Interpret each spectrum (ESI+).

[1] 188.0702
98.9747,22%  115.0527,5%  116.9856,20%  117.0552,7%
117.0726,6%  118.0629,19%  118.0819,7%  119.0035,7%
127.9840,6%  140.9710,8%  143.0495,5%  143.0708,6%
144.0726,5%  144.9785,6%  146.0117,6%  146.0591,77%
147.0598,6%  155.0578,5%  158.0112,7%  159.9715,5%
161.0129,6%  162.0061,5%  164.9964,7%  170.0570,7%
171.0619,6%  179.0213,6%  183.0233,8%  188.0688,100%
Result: Ion formula C11H10NO2+; adduct and structure open. Confidence 0.99. It comes off at 2.3 min.
Fragment ions: 188.0688: C11H10NO2+ (precursor) | 146.0591: C9H8NO+ (loss of C2H2O) | 143.0495: C10H7O+ (loss of CH3NO) | 115.0527: C9H7+ (loss of C2H3NO2)

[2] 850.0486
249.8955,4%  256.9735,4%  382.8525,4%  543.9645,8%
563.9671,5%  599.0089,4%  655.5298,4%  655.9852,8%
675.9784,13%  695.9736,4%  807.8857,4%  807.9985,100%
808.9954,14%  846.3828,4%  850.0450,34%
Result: Not annotated. It comes off at 3.6 min.

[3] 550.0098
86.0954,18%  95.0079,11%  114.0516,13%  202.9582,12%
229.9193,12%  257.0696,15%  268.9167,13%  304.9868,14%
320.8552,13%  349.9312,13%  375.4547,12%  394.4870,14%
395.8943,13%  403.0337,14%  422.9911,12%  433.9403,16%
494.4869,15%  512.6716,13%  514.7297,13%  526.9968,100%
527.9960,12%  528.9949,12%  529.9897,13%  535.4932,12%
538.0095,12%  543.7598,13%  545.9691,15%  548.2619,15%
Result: Unknown. It comes off at 4.5 min.

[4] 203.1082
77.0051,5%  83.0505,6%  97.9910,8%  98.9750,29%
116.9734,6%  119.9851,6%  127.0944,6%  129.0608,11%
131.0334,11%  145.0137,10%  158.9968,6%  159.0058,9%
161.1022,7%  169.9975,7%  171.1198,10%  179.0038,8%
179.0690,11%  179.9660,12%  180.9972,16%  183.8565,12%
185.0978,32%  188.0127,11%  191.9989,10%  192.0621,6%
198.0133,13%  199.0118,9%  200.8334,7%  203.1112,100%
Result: No confident match or formula. It comes off at 5.0 min.

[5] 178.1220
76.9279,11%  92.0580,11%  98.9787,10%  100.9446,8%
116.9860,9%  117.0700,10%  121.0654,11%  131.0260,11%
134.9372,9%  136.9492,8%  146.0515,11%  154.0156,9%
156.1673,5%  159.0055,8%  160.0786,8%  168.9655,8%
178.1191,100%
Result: No annotation. It comes off at 6.1 min.

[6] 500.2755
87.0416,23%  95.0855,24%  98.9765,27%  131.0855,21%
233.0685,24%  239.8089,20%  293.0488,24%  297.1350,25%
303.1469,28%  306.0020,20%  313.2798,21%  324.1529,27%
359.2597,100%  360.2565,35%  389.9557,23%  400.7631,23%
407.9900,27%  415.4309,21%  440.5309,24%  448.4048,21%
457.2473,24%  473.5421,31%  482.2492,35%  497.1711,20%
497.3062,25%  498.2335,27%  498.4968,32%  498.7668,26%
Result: lysophosphatidylethanolamine; LPE 20:5; C25H42NO7P; [M+H]+. It comes off at 7.8 min.
Fragment ions: 324.1529: C13H27NO6P+ (loss of C12H16O) | 303.1469: C17H21NO4+• | 233.0685: C12H11NO4+• | 131.0855: C10H11+ | 95.0855: C7H11+

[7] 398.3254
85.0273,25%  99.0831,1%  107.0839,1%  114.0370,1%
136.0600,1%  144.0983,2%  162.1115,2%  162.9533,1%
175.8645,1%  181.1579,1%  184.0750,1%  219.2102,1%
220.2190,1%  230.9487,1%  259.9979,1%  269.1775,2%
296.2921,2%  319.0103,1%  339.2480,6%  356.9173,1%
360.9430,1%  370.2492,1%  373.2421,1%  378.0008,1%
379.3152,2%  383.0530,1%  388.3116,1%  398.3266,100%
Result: Ion formula C23H44NO4+; adduct and structure open. Confidence 0.98. It comes off at 8.2 min.
Fragment ions: 398.3266: C23H44NO4+ (precursor) | 296.2921: C19H38NO+ (loss of C4H6O3) | 219.2102: C16H27+ (loss of C7H17NO4) | 181.1579: C12H21O+ | 162.1115: C7H16NO3+ | 136.0600: C4H10NO4+ | 107.0839: C8H11+ | 85.0273: C4H5O2+

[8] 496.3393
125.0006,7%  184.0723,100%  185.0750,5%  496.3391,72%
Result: Ion formula C24H51NO7P+; adduct and structure open. Confidence 0.99. It comes off at 8.3 min.
Fragment ions: 496.3391: C24H51NO7P+ (precursor) | 184.0723: C5H15NO4P+

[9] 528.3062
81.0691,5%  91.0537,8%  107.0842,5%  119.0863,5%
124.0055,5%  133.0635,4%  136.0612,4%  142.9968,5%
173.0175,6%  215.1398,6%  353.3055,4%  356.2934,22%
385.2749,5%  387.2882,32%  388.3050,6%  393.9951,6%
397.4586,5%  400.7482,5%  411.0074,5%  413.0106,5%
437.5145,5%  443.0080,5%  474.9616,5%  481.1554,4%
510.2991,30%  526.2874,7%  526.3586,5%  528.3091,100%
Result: [M+H]+ of LPE 22:5, C27H46NO7P (rule-based lipid annotation). It comes off at 8.4 min.
Fragment ions: 528.3091: C27H47NO7P+ (precursor) | 387.2882: C25H39O3+ (loss of C2H8NO4P) | 356.2934: C24H38NO+ (loss of C3H9O6P) | 133.0635: C9H9O+ | 107.0842: C8H11+ | 91.0537: C7H7+ | 81.0691: C6H9+

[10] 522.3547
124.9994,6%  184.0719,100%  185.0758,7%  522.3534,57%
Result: Ion formula C26H53NO7P+; adduct and structure open. Confidence 1.00. It comes off at 8.5 min.
Fragment ions: 522.3534: C26H53NO7P+ (precursor) | 184.0719: C5H15NO4P+ | 124.9994: C2H6O4P+

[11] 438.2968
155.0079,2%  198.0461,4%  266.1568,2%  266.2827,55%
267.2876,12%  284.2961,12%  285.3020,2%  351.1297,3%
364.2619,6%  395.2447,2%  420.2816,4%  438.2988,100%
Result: Ion C21H45NO6P+, likely [M+H]+ of C21H44NO6P; structure open. Confidence 0.93. It comes off at 8.6 min.
Fragment ions: 438.2988: C21H45NO6P+ (precursor) | 364.2619: C18H39NO4P+ (loss of C3H6O2) | 266.2827: C18H36N+ (loss of C3H9O6P)

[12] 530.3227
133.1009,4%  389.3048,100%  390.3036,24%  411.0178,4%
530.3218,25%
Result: Level 3: LPE 22:4 | C27H48NO7P | [M+H]+. Double-bond position and branching are not determined. It comes off at 8.7 min.
Fragment ions: 530.3218: C27H49NO7P+ (precursor) | 389.3048: C25H41O3+ (loss of C2H8NO4P) | 133.1009: C10H13+

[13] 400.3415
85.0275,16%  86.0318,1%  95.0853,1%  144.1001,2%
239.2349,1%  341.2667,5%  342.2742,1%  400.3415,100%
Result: Fragments are those of a acylcarnitine. Mass fits CAR 16:0, C23H45NO4, as [M+H]+. It comes off at 8.8 min.
Fragment ions: 400.3415: C23H46NO4+ (precursor) | 341.2667: C20H37O4+ (loss of C3H9N) | 239.2349: C16H31O+ (loss of C7H15NO3) | 144.1001: C7H14NO2+ | 95.0853: C7H11+ | 85.0275: C4H5O2+

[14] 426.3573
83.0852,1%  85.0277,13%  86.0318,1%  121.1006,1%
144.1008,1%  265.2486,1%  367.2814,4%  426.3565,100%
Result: Ion formula C25H48NO4+; adduct and structure open. Confidence 1.00. It comes off at 9.0 min.
Fragment ions: 426.3565: C25H48NO4+ (precursor) | 367.2814: C22H39O4+ (loss of C3H9N) | 144.1008: C7H14NO2+ | 121.1006: C9H13+ | 85.0277: C4H5O2+ | 83.0852: C6H11+

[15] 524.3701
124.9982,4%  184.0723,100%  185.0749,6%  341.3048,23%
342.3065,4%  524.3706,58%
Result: Ion formula C26H55NO7P+; adduct and structure open. Confidence 1.00. It comes off at 9.1 min.
Fragment ions: 524.3706: C26H55NO7P+ (precursor) | 341.3048: C21H41O3+ (loss of C5H14NO4P) | 184.0723: C5H15NO4P+ | 124.9982: C2H6O4P+

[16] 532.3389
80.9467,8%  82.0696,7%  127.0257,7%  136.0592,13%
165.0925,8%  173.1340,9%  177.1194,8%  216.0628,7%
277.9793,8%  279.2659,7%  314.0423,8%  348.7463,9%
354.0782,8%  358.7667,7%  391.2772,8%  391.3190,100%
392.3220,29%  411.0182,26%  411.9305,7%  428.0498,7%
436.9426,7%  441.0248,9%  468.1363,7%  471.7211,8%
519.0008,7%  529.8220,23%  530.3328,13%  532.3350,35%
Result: Fragments are those of a lysophosphatidylethanolamine. Mass fits LPE 22:3, C27H50NO7P, as [M+H]+. The chain is known only by its carbons and double bonds. It comes off at 9.1 min.
Fragment ions: 391.3190: C25H43O3+ (loss of C2H8NO4P) | 279.2659: C19H35O+ | 136.0592: C4H10NO4+

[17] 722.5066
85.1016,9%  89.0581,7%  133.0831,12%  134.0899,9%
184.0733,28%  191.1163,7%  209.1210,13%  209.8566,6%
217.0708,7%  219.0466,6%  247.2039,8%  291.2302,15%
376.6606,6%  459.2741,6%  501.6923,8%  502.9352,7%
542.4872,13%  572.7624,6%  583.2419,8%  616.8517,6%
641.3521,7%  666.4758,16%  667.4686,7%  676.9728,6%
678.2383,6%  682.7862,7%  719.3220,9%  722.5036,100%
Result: Precursor ion composition C41H73NO7P+; no structure assigned. It comes off at 9.2 min.
Fragment ions: 722.5036: C41H73NO7P+ (precursor) | 667.4686: C38H68O7P+ (loss of C3H5N) | 291.2302: C19H31O2+ | 247.2039: C17H27O+ | 85.1016: C6H13+

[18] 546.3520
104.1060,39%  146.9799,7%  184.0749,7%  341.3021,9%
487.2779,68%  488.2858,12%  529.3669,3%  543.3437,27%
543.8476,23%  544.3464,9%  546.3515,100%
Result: Ion formula C26H54NNaO7P+; adduct and structure open. Likely class: Glycerophospholipids. Confidence 1.00. It comes off at 9.2 min.
Fragment ions: 546.3515: C26H54NNaO7P+ (precursor) | 487.2779: C23H45NaO7P+ (loss of C3H9N) | 341.3021: C21H41O3+ | 184.0749: C12H10NO+ | 146.9799: C2H5NaO4P+ | 104.1060: C5H14NO+

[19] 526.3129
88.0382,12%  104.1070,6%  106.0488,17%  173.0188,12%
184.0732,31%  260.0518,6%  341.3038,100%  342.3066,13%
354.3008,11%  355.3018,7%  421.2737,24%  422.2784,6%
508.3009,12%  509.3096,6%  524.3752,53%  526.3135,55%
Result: [M+H]+ of LPS 18:0, C24H48NO9P. Confidence 0.93. It comes off at 9.4 min.
Fragment ions: 526.3135: C24H49NO9P+ (precursor) | 508.3009: C24H47NO8P+ (loss of H2O) | 354.3008: C21H40NO3+ (loss of C3H9O6P) | 341.3038: C21H41O3+ (loss of C3H8NO6P) | 260.0518: C6H15NO8P+ | 184.0732: C5H15NO4P+ | 173.0188: C3H10O6P+ | 106.0488: C3H8NO3+ | 104.1070: C5H14NO+ | 88.0382: C3H6NO2+

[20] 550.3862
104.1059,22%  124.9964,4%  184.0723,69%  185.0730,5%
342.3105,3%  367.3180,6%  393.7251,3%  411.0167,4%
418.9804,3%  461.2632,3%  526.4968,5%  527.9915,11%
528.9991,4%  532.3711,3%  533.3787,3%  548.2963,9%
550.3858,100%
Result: Lipid: LPC 20:1 (C28H56NO7P, [M+H]+). It comes off at 9.4 min.
Fragment ions: 550.3858: C28H57NO7P+ (precursor) | 532.3711: C28H55NO6P+ (loss of H2O) | 367.3180: C23H43O3+ (loss of C5H14NO4P) | 184.0723: C5H15NO4P+ | 104.1059: C5H14NO+

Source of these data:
Sample origin: Mus musculus
Acquired on: maXis
This injection: health: autism spectrum disorder model
Data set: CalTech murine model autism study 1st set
